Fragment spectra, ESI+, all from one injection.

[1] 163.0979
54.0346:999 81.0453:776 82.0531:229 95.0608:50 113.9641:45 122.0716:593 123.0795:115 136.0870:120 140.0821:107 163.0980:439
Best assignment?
Ion formula C8H11N4+; adduct and structure open. Estimated probability 1.00. Observed at 14.1 min.
Peaks:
54.0346 C3H4N+ (C5H7N3 lost)
81.0453 C4H5N2+ (C4H6N2 lost)
95.0608 C5H7N2+ (C3H4N2 lost)
122.0716 C6H8N3+ (C2H3N lost)
123.0795 C6H9N3+•
136.0870 C7H10N3+ (HCN lost)
163.0980 C8H11N4+ precursor

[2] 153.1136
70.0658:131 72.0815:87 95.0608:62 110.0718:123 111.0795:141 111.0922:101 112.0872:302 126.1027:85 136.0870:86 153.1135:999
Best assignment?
Ion formula C7H13N4+; adduct and structure open. Estimated probability 0.99. Observed at 14.1 min.
Peaks:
70.0658 C4H8N+ (C3H5N3 lost)
72.0815 C4H10N+ (C3H3N3 lost)
95.0608 C5H7N2+ (C2H6N2 lost)
110.0718 C5H8N3+ (C2H5N lost)
111.0922 C6H11N2+ (CH2N2 lost)
112.0872 C5H10N3+ (C2H3N lost)
126.1027 C6H12N3+ (HCN lost)
136.0870 C7H10N3+ (NH3 lost)
153.1135 C7H13N4+ precursor

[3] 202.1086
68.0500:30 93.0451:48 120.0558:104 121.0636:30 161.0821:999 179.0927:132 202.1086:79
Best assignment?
Ion formula C10H12N5+; adduct and structure open. Estimated probability 1.00. Observed at 14.8 min.
Peaks:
93.0451 C5H5N2+ (C5H7N3 lost)
120.0558 C6H6N3+ (C4H6N2 lost)
161.0821 C8H9N4+ (C2H3N lost)
202.1086 C10H12N5+ precursor

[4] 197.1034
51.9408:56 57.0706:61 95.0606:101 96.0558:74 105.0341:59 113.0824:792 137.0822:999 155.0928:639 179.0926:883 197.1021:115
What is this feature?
C8H13N4O2+; most likely C8H12N4O2 as [M+H]+. No structure assigned. Estimated probability 0.99. Observed at 14.1 min.
Peaks:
57.0706 C4H9+ (C4H4N4O2 lost)
95.0606 C5H7N2+ (C3H6N2O2 lost)
96.0558 C4H6N3+ (C4H7NO2 lost)
113.0824 C4H9N4+ (C4H4O2 lost)
137.0822 C6H9N4+ (C2H4O2 lost)
155.0928 C6H11N4O+ (C2H2O lost)
179.0926 C8H11N4O+ (H2O lost)
197.1021 C8H13N4O2+ precursor

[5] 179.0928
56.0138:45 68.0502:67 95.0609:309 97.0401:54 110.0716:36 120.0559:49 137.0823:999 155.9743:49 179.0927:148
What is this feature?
Ion formula C8H11N4O+; adduct and structure open. Estimated probability 1.00. Observed at 14.1 min.
Peaks:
56.0138 C2H2NO+ (C6H9N3 lost)
68.0502 C4H6N+ (C4H5N3O lost)
95.0609 C5H7N2+ (C3H4N2O lost)
97.0401 C4H5N2O+ (C4H6N2 lost)
120.0559 C6H6N3+ (C2H5NO lost)
137.0823 C6H9N4+ (C2H2O lost)
179.0927 C8H11N4O+ precursor

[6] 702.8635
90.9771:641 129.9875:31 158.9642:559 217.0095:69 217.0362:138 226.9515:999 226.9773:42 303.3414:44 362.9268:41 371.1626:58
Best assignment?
No confident match or formula. Observed at 13.8 min.

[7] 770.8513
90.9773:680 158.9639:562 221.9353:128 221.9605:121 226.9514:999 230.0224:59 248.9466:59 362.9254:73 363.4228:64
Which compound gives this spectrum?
No annotation. Observed at 12.8 min.

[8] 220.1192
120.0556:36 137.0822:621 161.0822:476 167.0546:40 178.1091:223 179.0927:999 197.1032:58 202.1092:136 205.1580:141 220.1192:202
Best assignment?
Tentative composition C10H14N5O+. Estimated probability 0.64. Observed at 14.8 min.
Peaks:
137.0822 C6H9N4+ (C4H5NO lost)
161.0822 C8H9N4+ (C2H5NO lost)
178.1091 C8H12N5+ (C2H2O lost)
179.0927 C8H11N4O+ (C2H3N lost)
202.1092 C10H12N5+ (H2O lost)
220.1192 C10H14N5O+ precursor

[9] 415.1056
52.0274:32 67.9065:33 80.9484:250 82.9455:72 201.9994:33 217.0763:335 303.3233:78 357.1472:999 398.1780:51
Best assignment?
Unknown. Observed at 12.5 min.

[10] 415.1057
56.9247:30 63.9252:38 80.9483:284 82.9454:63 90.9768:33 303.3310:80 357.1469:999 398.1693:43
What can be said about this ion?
No confident match or formula. Observed at 12.4 min.

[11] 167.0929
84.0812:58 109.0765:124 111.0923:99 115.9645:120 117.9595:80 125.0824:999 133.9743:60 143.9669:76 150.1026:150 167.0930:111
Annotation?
C7H11N4O+; most likely C7H10N4O as [M+H]+. No structure assigned. Estimated probability 0.90. Observed at 14.5 min.
Peaks:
84.0812 C5H10N+ (C2HN3O lost)
109.0765 C6H9N2+ (CH2N2O lost)
111.0923 C6H11N2+ (CN2O lost)
125.0824 C5H9N4+ (C2H2O lost)
167.0930 C7H11N4O+ precursor

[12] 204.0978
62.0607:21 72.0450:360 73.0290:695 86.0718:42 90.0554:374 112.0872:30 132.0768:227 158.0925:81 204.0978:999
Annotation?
Tentative composition C7H14N3O4+. Estimated probability 0.82. Observed at 13.9 min.
Peaks:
72.0450 C3H6NO+ (C4H8N2O3 lost)
73.0290 C3H5O2+ (C4H9N3O2 lost)
86.0718 C3H8N3+ (C4H6O4 lost)
90.0554 C3H8NO2+ (C4H6N2O2 lost)
112.0872 C5H10N3+ (C2H4O4 lost)
132.0768 C4H10N3O2+ (C3H4O2 lost)
158.0925 C6H12N3O2+ (CH2O2 lost)
204.0978 C7H14N3O4+ precursor

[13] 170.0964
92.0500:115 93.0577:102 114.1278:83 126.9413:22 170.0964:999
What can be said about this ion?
Ion formula C12H12N+; adduct and structure open. Estimated probability 1.00. Observed at 12.8 min.
Peaks:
92.0500 C6H6N+ (C6H6 lost)
93.0577 C6H7N+•
170.0964 C12H12N+ precursor

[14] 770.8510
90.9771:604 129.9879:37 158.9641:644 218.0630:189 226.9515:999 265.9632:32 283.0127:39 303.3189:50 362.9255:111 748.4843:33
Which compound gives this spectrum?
Not annotated. Observed at 13.6 min.

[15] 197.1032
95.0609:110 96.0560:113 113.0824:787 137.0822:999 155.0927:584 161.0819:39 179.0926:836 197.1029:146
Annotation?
C8H13N4O2+; most likely C8H12N4O2 as [M+H]+. No structure assigned. Estimated probability 0.99. Observed at 14.8 min.
Peaks:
95.0609 C5H7N2+ (C3H6N2O2 lost)
96.0560 C4H6N3+ (C4H7NO2 lost)
113.0824 C4H9N4+ (C4H4O2 lost)
137.0822 C6H9N4+ (C2H4O2 lost)
155.0927 C6H11N4O+ (C2H2O lost)
179.0926 C8H11N4O+ (H2O lost)
197.1029 C8H13N4O2+ precursor

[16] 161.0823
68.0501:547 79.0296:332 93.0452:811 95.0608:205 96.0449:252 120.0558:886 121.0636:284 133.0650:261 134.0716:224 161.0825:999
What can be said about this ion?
Ion formula C8H9N4+; adduct and structure open. Estimated probability 1.00. Observed at 14.3 min.
Peaks:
68.0501 C4H6N+ (C4H3N3 lost)
79.0296 C4H3N2+ (C4H6N2 lost)
93.0452 C5H5N2+ (C3H4N2 lost)
95.0608 C5H7N2+ (C3H2N2 lost)
120.0558 C6H6N3+ (C2H3N lost)
121.0636 C6H7N3+•
134.0716 C7H8N3+ (HCN lost)
161.0825 C8H9N4+ precursor

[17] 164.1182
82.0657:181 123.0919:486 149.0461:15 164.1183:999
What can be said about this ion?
Ion formula C9H14N3+; adduct and structure open. Estimated probability 0.99. Observed at 14.8 min.
Peaks:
82.0657 C5H8N+ (C4H6N2 lost)
123.0919 C7H11N2+ (C2H3N lost)
164.1183 C9H14N3+ precursor

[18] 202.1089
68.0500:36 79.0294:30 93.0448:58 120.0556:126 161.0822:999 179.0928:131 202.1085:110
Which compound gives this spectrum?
Ion formula C10H12N5+; adduct and structure open. Estimated probability 0.99. Observed at 14.1 min.
Peaks:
93.0448 C5H5N2+ (C5H7N3 lost)
120.0556 C6H6N3+ (C4H6N2 lost)
161.0822 C8H9N4+ (C2H3N lost)
202.1085 C10H12N5+ precursor

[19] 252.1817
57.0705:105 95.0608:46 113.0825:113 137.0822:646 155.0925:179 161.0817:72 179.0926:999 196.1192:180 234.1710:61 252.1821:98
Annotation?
C12H22N5O+; most likely C12H21N5O as [M+H]+. No structure assigned. Estimated probability 0.96. Observed at 14.8 min.
Peaks:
57.0705 C4H9+ (C8H13N5O lost)
95.0608 C5H7N2+ (C7H15N3O lost)
113.0825 C4H9N4+ (C8H13NO lost)
137.0822 C6H9N4+ (C6H13NO lost)
155.0925 C6H11N4O+ (C6H11N lost)
179.0926 C8H11N4O+ (C4H11N lost)
196.1192 C8H14N5O+ (C4H8 lost)
234.1710 C12H20N5+ (H2O lost)
252.1821 C12H22N5O+ precursor

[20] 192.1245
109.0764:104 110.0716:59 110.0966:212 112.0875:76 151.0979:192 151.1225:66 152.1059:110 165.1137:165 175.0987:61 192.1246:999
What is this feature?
Ion formula C9H14N5+; adduct and structure open. Estimated probability 1.00. Observed at 14.1 min.
Peaks:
109.0764 C6H9N2+ (C3H5N3 lost)
110.0716 C5H8N3+ (C4H6N2 lost)
110.0966 C7H12N+ (C2H2N4 lost)
112.0875 C5H10N3+ (C4H4N2 lost)
151.0979 C7H11N4+ (C2H3N lost)
152.1059 C7H12N4+•
165.1137 C8H13N4+ (HCN lost)
175.0987 C9H11N4+ (NH3 lost)
192.1246 C9H14N5+ precursor

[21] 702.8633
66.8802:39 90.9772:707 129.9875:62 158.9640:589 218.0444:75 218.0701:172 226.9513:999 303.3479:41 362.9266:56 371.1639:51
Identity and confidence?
Unknown. Observed at 12.8 min.

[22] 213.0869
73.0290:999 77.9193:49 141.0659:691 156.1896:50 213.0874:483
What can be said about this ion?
C9H13N2O4+; most likely C9H12N2O4 as [M+H]+. No structure assigned. Estimated probability 0.92. Observed at 12.9 min.
Peaks:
73.0290 C3H5O2+ (C6H8N2O2 lost)
141.0659 C6H9N2O2+ (C3H4O2 lost)
213.0874 C9H13N2O4+ precursor

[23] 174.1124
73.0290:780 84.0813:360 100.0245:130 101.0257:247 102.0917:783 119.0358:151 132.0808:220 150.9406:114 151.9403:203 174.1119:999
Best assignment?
Ion formula C8H16NO3+; adduct and structure open. Estimated probability 0.94. Observed at 13.9 min.
Peaks:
73.0290 C3H5O2+ (C5H11NO lost)
84.0813 C5H10N+ (C3H6O3 lost)
102.0917 C5H12NO+ (C3H4O2 lost)
174.1119 C8H16NO3+ precursor

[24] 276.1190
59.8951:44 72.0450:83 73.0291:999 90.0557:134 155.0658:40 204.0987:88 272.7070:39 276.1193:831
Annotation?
Ion formula C10H18N3O6+; adduct and structure open. Estimated probability 0.96. Observed at 13.1 min.
Peaks:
72.0450 C3H6NO+
73.0291 C3H5O2+
90.0557 C3H8NO2+ (C7H10N2O4 lost)
155.0658 C3H11N2O5+ (C7H7NO lost)
204.0987 C7H14N3O4+ (C3H4O2 lost)
276.1193 C10H18N3O6+ precursor

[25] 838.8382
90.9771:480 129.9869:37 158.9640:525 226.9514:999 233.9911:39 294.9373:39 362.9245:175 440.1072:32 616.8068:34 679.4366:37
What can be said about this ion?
Not annotated. Observed at 13.9 min.

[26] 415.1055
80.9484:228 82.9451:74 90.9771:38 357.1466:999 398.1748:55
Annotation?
No annotation. Observed at 12.8 min.

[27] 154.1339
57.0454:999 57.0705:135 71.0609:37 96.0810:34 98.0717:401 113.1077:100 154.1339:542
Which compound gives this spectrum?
C8H16N3+; most likely C8H15N3 as [M+H]+. No structure assigned. Estimated probability 0.90. Observed at 15.3 min.
Peaks:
57.0454 C2H5N2+ (C6H11N lost)
57.0705 C4H9+ (C4H7N3 lost)
98.0717 C4H8N3+ (C4H8 lost)
113.1077 C6H13N2+ (C2H3N lost)
154.1339 C8H16N3+ precursor

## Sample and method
Source given for the study: environmental samples
Instrument: Q Exactive
Run details: material: seawater dissolved organic matter (PPL extract); setting: shipboard incubation experiment; method: LC-MS/MS positive mode, Q Exactive
Dataset: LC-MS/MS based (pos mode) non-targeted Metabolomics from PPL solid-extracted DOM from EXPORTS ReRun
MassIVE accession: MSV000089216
